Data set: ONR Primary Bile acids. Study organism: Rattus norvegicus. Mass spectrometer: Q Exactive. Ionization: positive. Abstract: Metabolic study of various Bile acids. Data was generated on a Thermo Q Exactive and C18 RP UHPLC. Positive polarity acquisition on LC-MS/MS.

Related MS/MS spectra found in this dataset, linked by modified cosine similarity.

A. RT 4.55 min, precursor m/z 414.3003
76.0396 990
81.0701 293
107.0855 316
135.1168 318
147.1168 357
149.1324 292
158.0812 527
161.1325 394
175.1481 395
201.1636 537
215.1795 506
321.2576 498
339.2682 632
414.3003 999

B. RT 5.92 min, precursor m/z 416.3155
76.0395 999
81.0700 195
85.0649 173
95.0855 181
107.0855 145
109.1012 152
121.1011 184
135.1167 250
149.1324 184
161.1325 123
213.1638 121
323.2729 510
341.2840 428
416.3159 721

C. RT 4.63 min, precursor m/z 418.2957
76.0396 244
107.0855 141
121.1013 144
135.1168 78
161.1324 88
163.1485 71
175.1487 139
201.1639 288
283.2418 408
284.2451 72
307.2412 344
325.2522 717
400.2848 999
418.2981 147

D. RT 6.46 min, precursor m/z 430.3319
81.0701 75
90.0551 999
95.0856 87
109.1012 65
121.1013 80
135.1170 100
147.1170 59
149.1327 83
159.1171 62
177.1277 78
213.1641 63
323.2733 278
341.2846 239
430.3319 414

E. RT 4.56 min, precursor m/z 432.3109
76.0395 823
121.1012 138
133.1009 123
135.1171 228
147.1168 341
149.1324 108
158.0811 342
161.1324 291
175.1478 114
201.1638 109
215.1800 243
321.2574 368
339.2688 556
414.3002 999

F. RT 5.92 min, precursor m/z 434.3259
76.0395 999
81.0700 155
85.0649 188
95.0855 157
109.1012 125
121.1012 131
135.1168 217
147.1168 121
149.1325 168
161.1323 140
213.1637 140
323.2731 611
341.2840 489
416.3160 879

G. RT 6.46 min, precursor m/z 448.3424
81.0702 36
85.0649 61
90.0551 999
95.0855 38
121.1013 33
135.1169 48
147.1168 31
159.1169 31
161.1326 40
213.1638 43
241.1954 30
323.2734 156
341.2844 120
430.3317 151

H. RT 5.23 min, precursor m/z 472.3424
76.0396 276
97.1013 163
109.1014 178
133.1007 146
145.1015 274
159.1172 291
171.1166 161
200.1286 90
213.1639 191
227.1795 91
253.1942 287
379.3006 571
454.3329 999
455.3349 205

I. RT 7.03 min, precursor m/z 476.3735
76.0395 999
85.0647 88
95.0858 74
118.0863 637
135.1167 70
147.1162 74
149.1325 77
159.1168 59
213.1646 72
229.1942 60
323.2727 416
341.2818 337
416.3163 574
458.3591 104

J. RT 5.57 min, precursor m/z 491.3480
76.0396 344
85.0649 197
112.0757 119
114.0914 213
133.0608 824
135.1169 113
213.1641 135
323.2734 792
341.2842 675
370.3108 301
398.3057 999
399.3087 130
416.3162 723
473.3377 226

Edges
G = F +CH2 (14.0164)
F = B +H2O (18.0104)
F = E +H2 (2.0150)
J = F +C2H3NO (57.0220)
F = C +CH4 (16.0303)
H = F +C3H2 (38.0165)
I = F +C3H6 (42.0476)
G = D +H2O (18.0105)
B = A +H2 (2.0152)

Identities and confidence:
F: Neutral formula C26H43NO4 ([M+H]+); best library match Glycolithocholic acid, SMILES CC(CCC(=O)NCC(=O)O)C1CCC2C3CCC4CC(O)CCC4(C)C3CCC12C. Class: Lipids and lipid-like molecules / Steroids and steroid derivatives.
G: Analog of Glycolithocholic acid (CC(CCC(=O)NCC(=O)O)C1CCC2C3CCC4CC(O)CCC4(C)C3CCC12C); mass difference +14.0157, +CH2. Likely C27H45NO4, observed as [M+H]+. Probably one more CH2 (methylated form or homolog); the site is not known. Treat the relationship as a lead only.
B: Composition C26H42NO3+; not identified further.
E: Composition C26H42NO4+; not identified further.
J: C28H47N2O5+; most likely C28H46N2O5 as [M+H]+. No structure assigned. Likely class: Steroids and steroid derivatives.
C: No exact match. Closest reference: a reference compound, CC(CC(=O)O)C1CCC2C3CC(O)C4CC(O)CCC4(C)C3CCC12C ([M+H-H2O]+ 361.2737), shifted by +57.0215 (+C2H3NO). That gives C25H40NO4+. The link is tentative.
H: Level 3: related to the [M+H-2H2O]+ ion of glycocholic acid, CC(CCC(=O)NCC(=O)O)C1CCC2C3C(O)CC4CC(O)CCC4(C)C3CC(O)C12C, with +C3H6 (+42.0470 Da). Ion formula C29H46NO4+. The scaffold is a hypothesis.
I: Composition C29H50NO4+; not identified further.
D: Composition C27H44NO3+; not identified further. Likely class: Steroids and steroid derivatives. May be an in-source fragment of G.
A: Composition C26H40NO3+; not identified further.
